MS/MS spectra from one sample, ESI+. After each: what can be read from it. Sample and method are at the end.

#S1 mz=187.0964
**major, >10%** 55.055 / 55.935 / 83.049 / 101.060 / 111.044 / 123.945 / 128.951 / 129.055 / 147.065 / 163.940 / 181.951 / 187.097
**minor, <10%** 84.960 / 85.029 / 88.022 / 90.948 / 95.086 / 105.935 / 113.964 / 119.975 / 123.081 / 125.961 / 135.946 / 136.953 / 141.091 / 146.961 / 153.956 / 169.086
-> Composition C9H15O4+; not identified further. Elutes at 2.2 min.
Peaks: 55.055 = C4H7+ | 83.049 = C5H7O+ | 85.029 = C4H5O2+ | 95.086 = C7H11+ (loss of C2H4O4) | 101.060 = C5H9O2+ (loss of C4H6O2) | 111.044 = C6H7O2+ (loss of C3H8O2) | 123.081 = C8H11O+ (loss of CH2O2 + H2O) | 129.055 = C6H9O3+ (loss of C3H6O) | 141.091 = C8H13O2+ (loss of CH2O2) | 147.065 = C6H11O4+ (loss of C3H4) | 169.086 = C9H13O3+ (loss of H2O) | 187.097 = precursor

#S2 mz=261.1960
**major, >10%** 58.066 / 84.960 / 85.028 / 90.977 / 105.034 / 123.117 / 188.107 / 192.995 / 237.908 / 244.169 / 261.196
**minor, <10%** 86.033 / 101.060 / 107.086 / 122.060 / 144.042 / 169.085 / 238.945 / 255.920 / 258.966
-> C16H25N2O+; most likely C16H24N2O as [M+H]+. No structure assigned. Elutes at 2.5 min.
Peaks: 58.066 = C3H8N+ | 105.034 = C7H5O+ | 107.086 = C8H11+ | 122.060 = C7H8NO+ | 123.117 = C9H15+ | 188.107 = C12H14NO+ (loss of C4H11N) | 244.169 = C16H22NO+ (loss of NH3) | 261.196 = precursor
Structure candidates for C16H24N2O [M+H]+, most likely first: N-(2,2,6,6-tetramethylpiperidin-4-yl)benzamide, CC1(C)CC(NC(=O)c2ccccc2)CC(C)(C)N1 (0.35) | something else (0.65)

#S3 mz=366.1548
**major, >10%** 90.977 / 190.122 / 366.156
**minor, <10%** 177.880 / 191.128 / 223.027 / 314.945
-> C18H24NO7+; most likely C18H23NO7 as [M+H]+. No structure assigned. Elutes at 1.7 min.
Peaks: 190.122 = C12H16NO+ | 366.156 = precursor

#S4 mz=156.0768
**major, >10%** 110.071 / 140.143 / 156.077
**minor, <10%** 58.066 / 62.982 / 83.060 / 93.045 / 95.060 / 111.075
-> Composition C6H10N3O2+; not identified further. Class: Carboxylic acids and derivatives. Elutes at 0.3 min.
Peaks: 58.066 = C3H8N+ (loss of C3H2N2O2) | 95.060 = C5H7N2+ (loss of CH3NO2) | 110.071 = C5H8N3+ (loss of CH2O2) | 156.077 = precursor

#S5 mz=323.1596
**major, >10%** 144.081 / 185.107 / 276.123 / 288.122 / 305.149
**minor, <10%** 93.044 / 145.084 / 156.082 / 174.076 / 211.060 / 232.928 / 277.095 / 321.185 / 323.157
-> C16H23N2O5+; most likely C16H22N2O5 as [M+H]+. No structure assigned. Elutes at 0.8 min.
Peaks: 144.081 = C10H10N+ | 174.076 = C7H12NO4+ | 185.107 = C12H13N2+ | 276.123 = C15H18NO4+ (loss of CH5NO) | 305.149 = C16H21N2O4+ (loss of H2O) | 323.157 = precursor
Structure candidates for C16H22N2O5 [M+H]+, most likely first: OCC1OC(O)C(NCCc2c[nH]c3ccccc23)C(O)C1O (in silico) (0.07) | NCCc1cn(C2OC(CO)C(O)C(O)C2O)c2ccccc12 (0.06) | OCC1OC(NCCc2c[nH]c3ccccc23)C(O)C(O)C1O (in silico) (0.03) | something else (0.84)

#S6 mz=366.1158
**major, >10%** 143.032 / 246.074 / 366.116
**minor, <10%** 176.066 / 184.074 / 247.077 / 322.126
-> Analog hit: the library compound | O=CC(NC(Cc1ccccc1)C(=O)O)C(O)C(O)C(O)CO | [M+Na]+ | delta +15.9949 | +O. Ion C15H21NNaO8+, neutral C15H21NO8. Reads as an extra oxygen (hydroxylated or oxidized form). The link is tentative. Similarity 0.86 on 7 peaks. Elutes at 0.4 min.
Peaks: 143.032 = C4H8NaO4+ | 184.074 = C10H11NNaO+ | 246.074 = C11H13NNaO4+ | 322.126 = C14H21NNaO6+ (loss of CO2) | 366.116 = precursor

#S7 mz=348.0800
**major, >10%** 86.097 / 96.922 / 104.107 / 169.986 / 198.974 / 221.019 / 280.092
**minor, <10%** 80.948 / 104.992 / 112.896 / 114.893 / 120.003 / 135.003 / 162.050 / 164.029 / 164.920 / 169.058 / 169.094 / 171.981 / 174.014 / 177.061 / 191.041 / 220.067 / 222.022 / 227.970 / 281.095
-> The ion is best explained as C16H15FN3O3S+. Elutes at 0.3 min.
Peaks: 104.992 = C2H2FN2S+ | 135.003 = C3H4FN2OS+ | 162.050 = C5H9FN3S+ | 164.029 = C4H7FN3OS+ | 221.019 = C10H6FN2OS+

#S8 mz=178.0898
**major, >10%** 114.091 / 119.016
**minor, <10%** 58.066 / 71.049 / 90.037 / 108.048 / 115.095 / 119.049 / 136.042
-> Best ion formula, uncertain: C7H16NO2S+. Elutes at 0.6 min.
Peaks: 90.037 = C3H8NS+ (loss of C4H8O2) | 108.048 = C3H10NOS+ (loss of C4H6O) | 114.091 = C6H12NO+ (loss of CH4OS) | 119.016 = C4H7O2S+ (loss of C3H9N)

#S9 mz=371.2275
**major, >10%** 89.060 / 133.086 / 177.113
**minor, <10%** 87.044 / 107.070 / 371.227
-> Composition C16H35O9+; not identified further. Class: Organooxygen compounds. Elutes at 2.5 min.
Peaks: 87.044 = C4H7O2+ | 89.060 = C4H9O2+ | 133.086 = C6H13O3+ | 177.113 = C8H17O4+ | 371.227 = precursor

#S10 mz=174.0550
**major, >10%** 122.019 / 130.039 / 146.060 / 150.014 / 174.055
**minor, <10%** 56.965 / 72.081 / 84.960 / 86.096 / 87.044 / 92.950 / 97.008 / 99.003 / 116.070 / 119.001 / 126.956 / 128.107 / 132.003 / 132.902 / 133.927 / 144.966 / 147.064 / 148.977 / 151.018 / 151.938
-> C10H8NO2+; most likely C10H7NO2 as [M+H]+. No structure assigned. Elutes at 1.1 min.
Peaks: 146.060 = C9H8NO+ (loss of CO) | 174.055 = precursor
Structure candidates for C10H7NO2 [M+H]+, most likely first: 2-quinolinecarboxylic acid, O=C(O)c1ccc2ccccc2n1 (0.34) | something else (0.66)

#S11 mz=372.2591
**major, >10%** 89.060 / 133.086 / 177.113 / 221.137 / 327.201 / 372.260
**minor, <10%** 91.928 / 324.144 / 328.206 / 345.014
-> C16H38NO8+; most likely C16H34O8 as [M+NH4]+. No structure assigned. Class: Organooxygen compounds. Elutes at 2.3 min.
Peaks: 89.060 = C4H9O2+ | 133.086 = C6H13O3+ | 177.113 = C8H17O4+ | 327.201 = C14H31O8+ (loss of C2H7N) | 372.260 = precursor
Structure candidates for C16H34O8 [M+NH4]+, most likely first: CCOCCOCCOCCOCCOCCOCCOCCO (0.20) | something else (0.80)

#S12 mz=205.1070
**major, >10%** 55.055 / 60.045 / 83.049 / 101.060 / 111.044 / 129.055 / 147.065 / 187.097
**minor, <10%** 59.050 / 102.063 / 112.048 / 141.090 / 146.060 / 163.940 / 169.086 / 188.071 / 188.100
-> C9H17O5+; most likely C9H16O5 as [M+H]+. No structure assigned. Elutes at 2.3 min.
Peaks: 55.055 = C4H7+ | 83.049 = C5H7O+ | 101.060 = C5H9O2+ | 111.044 = C6H7O2+ (loss of C3H10O3) | 129.055 = C6H9O3+ (loss of C3H8O2) | 147.065 = C6H11O4+ (loss of C3H6O) | 187.097 = C9H15O4+ (loss of H2O)
